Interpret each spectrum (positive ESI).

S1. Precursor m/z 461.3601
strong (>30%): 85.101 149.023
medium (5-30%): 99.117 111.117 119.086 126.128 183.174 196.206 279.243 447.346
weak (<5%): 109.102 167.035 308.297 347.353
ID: Likely formula C29H48O4 ([M+H]+, ion C29H49O4+). Retention time: 6.7 min.
Peak formulas, by exact mass: 447.346 = C28H47O4+ loss of CH2 | 183.174 = C12H23O+ | 149.023 = C8H5O3+ | 119.086 = C9H11+ | 111.117 = C8H15+ | 99.117 = C7H15+ | 85.101 = C6H13+

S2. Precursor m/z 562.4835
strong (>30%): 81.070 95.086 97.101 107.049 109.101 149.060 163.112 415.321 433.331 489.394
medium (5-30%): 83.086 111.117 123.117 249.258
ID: Likely formula C35H60O4 ([M+NH4]+, ion C35H64NO4+). Retention time: 6.8 min.
Peak formulas, by exact mass: 489.394 = C31H53O4+ loss of C4H11N | 433.331 = C27H45O4+ loss of C8H19N | 249.258 = C18H33+ | 163.112 = C11H15O+ | 149.060 = C9H9O2+ | 123.117 = C9H15+ | 111.117 = C8H15+ | 109.101 = C8H13+ | 107.049 = C7H7O+ | 97.101 = C7H13+ | 95.086 = C7H11+ | 83.086 = C6H11+ | 81.070 = C6H9+

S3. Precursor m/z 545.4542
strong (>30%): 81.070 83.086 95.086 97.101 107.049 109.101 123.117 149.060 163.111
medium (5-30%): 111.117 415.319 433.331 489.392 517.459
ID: Composition C35H61O4+; not identified further. Retention time: 6.8 min.
Peak formulas, by exact mass: 517.459 = C34H61O3+ loss of CO | 489.392 = C31H53O4+ loss of C4H8 | 433.331 = C27H45O4+ loss of C8H16 | 415.319 = C27H43O3+ loss of C8H18O | 163.111 = C11H15O+ | 149.060 = C9H9O2+ | 123.117 = C9H15+ | 111.117 = C8H15+ | 109.101 = C8H13+ | 107.049 = C7H7O+ | 97.101 = C7H13+ | 95.086 = C7H11+ | 83.086 = C6H11+ | 81.070 = C6H9+

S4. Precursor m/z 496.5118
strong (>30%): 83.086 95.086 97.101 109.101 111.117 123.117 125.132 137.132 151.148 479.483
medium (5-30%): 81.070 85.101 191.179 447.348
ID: Likely formula C32H62O2 ([M+NH4]+, ion C32H66NO2+). Retention time: 6.9 min.
Peak formulas, by exact mass: 479.483 = C32H63O2+ loss of NH3 | 191.179 = C14H23+ | 151.148 = C11H19+ | 137.132 = C10H17+ | 125.132 = C9H17+ | 123.117 = C9H15+ | 111.117 = C8H15+ | 109.101 = C8H13+ | 97.101 = C7H13+ | 95.086 = C7H11+ | 85.101 = C6H13+ | 83.086 = C6H11+ | 81.070 = C6H9+

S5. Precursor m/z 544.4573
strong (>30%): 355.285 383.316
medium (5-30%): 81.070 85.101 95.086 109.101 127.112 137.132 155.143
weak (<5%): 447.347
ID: Likely formula C31H58O6 ([M+NH4]+, ion C31H62NO6+). Class: Glycerolipids. Retention time: 7.0 min.
Peak formulas, by exact mass: 383.316 = C23H43O4+ loss of C8H19NO2 | 355.285 = C21H39O4+ loss of C10H23NO2 | 155.143 = C10H19O+ | 137.132 = C10H17+ | 127.112 = C8H15O+ | 109.101 = C8H13+ | 95.086 = C7H11+ | 85.101 = C6H13+ | 81.070 = C6H9+

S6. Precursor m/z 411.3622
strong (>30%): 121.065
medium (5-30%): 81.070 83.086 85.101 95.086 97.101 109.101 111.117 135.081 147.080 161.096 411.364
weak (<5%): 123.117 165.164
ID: Composition C29H47O+; not identified further. Retention time: 7.1 min.
Peak formulas, by exact mass: 411.364 = C29H47O+ precursor | 161.096 = C11H13O+ | 147.080 = C10H11O+ | 135.081 = C9H11O+ | 123.117 = C9H15+ | 121.065 = C8H9O+ | 111.117 = C8H15+ | 109.101 = C8H13+ | 97.101 = C7H13+ | 95.086 = C7H11+ | 85.101 = C6H13+ | 83.086 = C6H11+ | 81.070 = C6H9+
Chance of each structure for C29H46O [M+H]+: 40% stigmast-1,4-dien-3-one, CCC(CCC(C)C1CCC2C3CCC4=CC(=O)C=CC4(C)C3CCC12C)C(C)C | 4% 5DFB5B8A-B23B-476A-A16D-E3081D5A7195, CCC(CCC(C)C1CCC2C3CCC4=CC=CC(=O)C4(C)C3CCC12C)C(C)C | 56% other

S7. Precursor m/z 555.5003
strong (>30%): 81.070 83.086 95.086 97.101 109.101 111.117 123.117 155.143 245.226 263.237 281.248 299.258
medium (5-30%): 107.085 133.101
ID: Likely formula C34H66O5 ([M+H]+, ion C34H67O5+). Retention time: 7.2 min.
Peak formulas, by exact mass: 299.258 = C18H35O3+ | 281.248 = C18H33O2+ | 263.237 = C18H31O+ | 245.226 = C18H29+ | 155.143 = C10H19O+ | 133.101 = C10H13+ | 123.117 = C9H15+ | 111.117 = C8H15+ | 109.101 = C8H13+ | 107.085 = C8H11+ | 97.101 = C7H13+ | 95.086 = C7H11+ | 83.086 = C6H11+ | 81.070 = C6H9+

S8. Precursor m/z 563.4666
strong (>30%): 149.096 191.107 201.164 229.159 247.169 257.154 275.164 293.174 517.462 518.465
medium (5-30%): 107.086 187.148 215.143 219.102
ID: Composition C35H63O5+; not identified further. Retention time: 7.2 min.
Peak formulas, by exact mass: 517.462 = C34H61O3+ loss of CH2O2 | 293.174 = C17H25O4+ | 275.164 = C17H23O3+ | 257.154 = C17H21O2+ | 247.169 = C16H23O2+ | 229.159 = C16H21O+ | 219.102 = C13H15O3+ | 215.143 = C15H19O+ | 201.164 = C15H21+ | 191.107 = C12H15O2+ | 187.148 = C14H19+ | 149.096 = C10H13O+ | 107.086 = C8H11+

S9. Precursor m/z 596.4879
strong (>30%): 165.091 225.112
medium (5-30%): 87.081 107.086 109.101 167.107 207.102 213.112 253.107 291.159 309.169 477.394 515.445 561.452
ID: Likely formula C35H62O6 ([M+NH4]+, ion C35H66NO6+). Retention time: 7.3 min.
Peak formulas, by exact mass: 561.452 = C35H61O5+ loss of H2O + NH3 | 515.445 = C34H59O3+ loss of CH7NO3 | 477.394 = C30H53O4+ loss of C5H13NO2 | 309.169 = C17H25O5+ | 291.159 = C17H23O4+ | 253.107 = C13H17O5+ | 225.112 = C12H17O4+ | 213.112 = C11H17O4+ | 207.102 = C12H15O3+ | 167.107 = C10H15O2+ | 165.091 = C10H13O2+ | 109.101 = C8H13+ | 107.086 = C8H11+ | 87.081 = C5H11O+

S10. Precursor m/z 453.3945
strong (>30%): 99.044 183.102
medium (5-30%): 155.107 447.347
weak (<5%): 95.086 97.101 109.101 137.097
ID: Tentative composition C28H53O4+. Retention time: 7.3 min.
Peak formulas, by exact mass: 183.102 = C10H15O3+ | 155.107 = C9H15O2+ | 137.097 = C9H13O+ | 109.101 = C8H13+ | 99.044 = C5H7O2+ | 97.101 = C7H13+

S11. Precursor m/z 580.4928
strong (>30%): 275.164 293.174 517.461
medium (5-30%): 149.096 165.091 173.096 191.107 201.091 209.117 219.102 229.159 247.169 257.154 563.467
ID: Likely formula C35H62O5 ([M+NH4]+, ion C35H66NO5+). Retention time: 7.3 min.
Peak formulas, by exact mass: 563.467 = C35H63O5+ loss of NH3 | 517.461 = C34H61O3+ loss of CH5NO2 | 293.174 = C17H25O4+ | 275.164 = C17H23O3+ | 257.154 = C17H21O2+ | 247.169 = C16H23O2+ | 229.159 = C16H21O+ | 219.102 = C13H15O3+ | 209.117 = C12H17O3+ | 201.091 = C13H13O2+ | 191.107 = C12H15O2+ | 173.096 = C12H13O+ | 165.091 = C10H13O2+ | 149.096 = C10H13O+

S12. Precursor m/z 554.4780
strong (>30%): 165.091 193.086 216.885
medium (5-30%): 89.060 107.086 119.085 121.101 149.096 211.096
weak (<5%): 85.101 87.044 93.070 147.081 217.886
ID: Likely formula C33H60O5 ([M+NH4]+, ion C33H64NO5+). Retention time: 7.4 min.
Peak formulas, by exact mass: 211.096 = C11H15O4+ | 193.086 = C11H13O3+ | 165.091 = C10H13O2+ | 149.096 = C10H13O+ | 147.081 = C10H11O+ | 121.101 = C9H13+ | 119.085 = C9H11+ | 107.086 = C8H11+

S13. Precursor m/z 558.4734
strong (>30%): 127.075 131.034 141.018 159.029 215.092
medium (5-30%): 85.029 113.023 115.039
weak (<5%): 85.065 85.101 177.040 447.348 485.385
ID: Likely formula C32H60O6 ([M+NH4]+, ion C32H64NO6+). Class: Fatty Acyls. Retention time: 7.4 min.
Peak formulas, by exact mass: 215.092 = C10H15O5+ | 159.029 = C6H7O5+ | 141.018 = C6H5O4+ | 131.034 = C5H7O4+ | 127.075 = C7H11O2+ | 115.039 = C5H7O3+ | 113.023 = C5H5O3+ | 85.029 = C4H5O2+

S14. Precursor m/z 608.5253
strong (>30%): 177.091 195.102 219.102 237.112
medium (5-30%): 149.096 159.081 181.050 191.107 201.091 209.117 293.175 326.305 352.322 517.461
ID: Likely formula C37H66O5 ([M+NH4]+, ion C37H70NO5+). Retention time: 7.4 min.
Peak formulas, by exact mass: 517.461 = C34H61O3+ loss of C3H9NO2 | 352.322 = C22H42NO2+ | 326.305 = C20H40NO2+ | 293.175 = C17H25O4+ | 237.112 = C13H17O4+ | 219.102 = C13H15O3+ | 209.117 = C12H17O3+ | 201.091 = C13H13O2+ | 195.102 = C11H15O3+ | 191.107 = C12H15O2+ | 181.050 = C9H9O4+ | 177.091 = C11H13O2+ | 159.081 = C11H11O+ | 149.096 = C10H13O+

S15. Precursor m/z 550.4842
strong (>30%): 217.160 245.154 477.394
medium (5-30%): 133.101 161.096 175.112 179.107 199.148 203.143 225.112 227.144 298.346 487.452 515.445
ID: Composition C34H64NO4+; not identified further. Retention time: 7.4 min.
Peak formulas, by exact mass: 515.445 = C34H59O3+ loss of H2O + NH3 | 487.452 = C33H59O2+ loss of CH5NO2 | 477.394 = C30H53O4+ loss of C4H11N | 298.346 = C20H44N+ | 245.154 = C16H21O2+ | 227.144 = C16H19O+ | 225.112 = C12H17O4+ | 217.160 = C15H21O+ | 203.143 = C14H19O+ | 199.148 = C15H19+ | 179.107 = C11H15O2+ | 175.112 = C12H15O+ | 161.096 = C11H13O+ | 133.101 = C10H13+

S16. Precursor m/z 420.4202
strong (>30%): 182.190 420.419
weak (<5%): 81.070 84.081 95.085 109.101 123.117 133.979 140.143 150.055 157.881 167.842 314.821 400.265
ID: Composition C28H54NO+; not identified further. Retention time: 7.5 min.
Peak formulas, by exact mass: 420.419 = C28H54NO+ precursor | 182.190 = C12H24N+ | 123.117 = C9H15+ | 109.101 = C8H13+ | 95.085 = C7H11+ | 81.070 = C6H9+

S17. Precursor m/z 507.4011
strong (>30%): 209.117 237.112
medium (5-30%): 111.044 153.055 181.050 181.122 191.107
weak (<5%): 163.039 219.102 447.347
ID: Composition C31H55O5+; not identified further. Retention time: 7.5 min.
Peak formulas, by exact mass: 237.112 = C13H17O4+ | 209.117 = C12H17O3+ | 191.107 = C12H15O2+ | 181.122 = C11H17O2+ | 181.050 = C9H9O4+ | 153.055 = C8H9O3+ | 111.044 = C6H7O2+

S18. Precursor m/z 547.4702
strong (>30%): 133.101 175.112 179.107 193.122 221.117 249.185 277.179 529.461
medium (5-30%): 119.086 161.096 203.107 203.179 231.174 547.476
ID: Composition C35H63O4+; not identified further. Retention time: 7.6 min.
Peak formulas, by exact mass: 547.476 = C35H63O4+ precursor | 529.461 = C35H61O3+ loss of H2O | 277.179 = C17H25O3+ | 249.185 = C16H25O2+ | 231.174 = C16H23O+ | 221.117 = C13H17O3+ | 203.179 = C15H23+ | 203.107 = C13H15O2+ | 193.122 = C12H17O2+ | 179.107 = C11H15O2+ | 175.112 = C12H15O+ | 161.096 = C11H13O+ | 133.101 = C10H13+ | 119.086 = C9H11+

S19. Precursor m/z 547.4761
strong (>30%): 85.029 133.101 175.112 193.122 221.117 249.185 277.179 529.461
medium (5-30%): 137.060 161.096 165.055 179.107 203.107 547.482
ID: Composition C35H63O4+; not identified further. Retention time: 7.6 min.
Peak formulas, by exact mass: 529.461 = C35H61O3+ loss of H2O | 277.179 = C17H25O3+ | 249.185 = C16H25O2+ | 221.117 = C13H17O3+ | 203.107 = C13H15O2+ | 193.122 = C12H17O2+ | 179.107 = C11H15O2+ | 175.112 = C12H15O+ | 165.055 = C9H9O3+ | 161.096 = C11H13O+ | 137.060 = C8H9O2+ | 133.101 = C10H13+ | 85.029 = C4H5O2+

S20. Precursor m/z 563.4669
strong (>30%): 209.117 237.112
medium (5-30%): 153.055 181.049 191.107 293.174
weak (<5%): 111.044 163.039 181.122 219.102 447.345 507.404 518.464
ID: Likely formula C35H62O5 ([M+H]+, ion C35H63O5+). Retention time: 7.6 min.
Peak formulas, by exact mass: 507.404 = C31H55O5+ loss of C4H8 | 293.174 = C17H25O4+ | 237.112 = C13H17O4+ | 219.102 = C13H15O3+ | 209.117 = C12H17O3+ | 191.107 = C12H15O2+ | 181.122 = C11H17O2+ | 181.049 = C9H9O4+ | 153.055 = C8H9O3+ | 111.044 = C6H7O2+

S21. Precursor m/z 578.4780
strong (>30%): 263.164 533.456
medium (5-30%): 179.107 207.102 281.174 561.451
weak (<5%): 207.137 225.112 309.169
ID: Likely formula C35H60O5 ([M+NH4]+, ion C35H64NO5+). Retention time: 7.6 min.
Peak formulas, by exact mass: 561.451 = C35H61O5+ loss of NH3 | 533.456 = C34H61O4+ loss of CH3NO | 281.174 = C16H25O4+ | 263.164 = C16H23O3+ | 225.112 = C12H17O4+ | 207.102 = C12H15O3+ | 179.107 = C11H15O2+

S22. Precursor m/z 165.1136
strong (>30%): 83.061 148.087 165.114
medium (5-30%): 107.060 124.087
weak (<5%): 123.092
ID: Composition C8H13N4+; not identified further. Retention time: 7.7 min.
Peak formulas, by exact mass: 165.114 = C8H13N4+ precursor | 148.087 = C8H10N3+ loss of NH3 | 124.087 = C6H10N3+ loss of C2H3N | 123.092 = C7H11N2+ loss of CH2N2 | 107.060 = C6H7N2+ loss of C2H6N2 | 83.061 = C4H7N2+ loss of C4H6N2

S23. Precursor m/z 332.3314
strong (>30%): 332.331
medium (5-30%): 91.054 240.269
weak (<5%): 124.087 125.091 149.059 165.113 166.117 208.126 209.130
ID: Benzyl-dimethyl-tetradecylammonium, CCCCCCCCCCCCCC[N+](C)(C)Cc1ccccc1 or a close isomer (C23H42N, [M]+). Class: Benzene and substituted derivatives. Retention time: 7.7 min.
Peak formulas, by exact mass: 332.331 = C23H42N+ precursor | 240.269 = C16H34N+ loss of C7H8 | 91.054 = C7H7+
Chance of each structure for C23H42N [M]+: 92% Benzyl-dimethyl-tetradecylammonium, CCCCCCCCCCCCCC[N+](C)(C)Cc1ccccc1 | 8% other

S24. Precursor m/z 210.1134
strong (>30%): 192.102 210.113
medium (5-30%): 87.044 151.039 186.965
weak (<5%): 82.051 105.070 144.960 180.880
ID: Composition C11H16NO3+; not identified further. Retention time: 8.6 min.
Peak formulas, by exact mass: 210.113 = C11H16NO3+ precursor | 192.102 = C11H14NO2+ loss of H2O | 151.039 = C8H7O3+ loss of C3H9N | 105.070 = C8H9+ loss of C3H7NO3 | 87.044 = C4H7O2+ loss of C7H9NO

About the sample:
Source: Amycolatopsis
MS platform: Q-Exactive
Study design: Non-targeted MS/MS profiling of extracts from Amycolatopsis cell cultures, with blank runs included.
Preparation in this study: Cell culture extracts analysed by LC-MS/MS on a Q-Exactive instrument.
Method: Q-Exactive LC-MS/MS
Material: cell culture extract
Project: Amycolatopsis Extracts
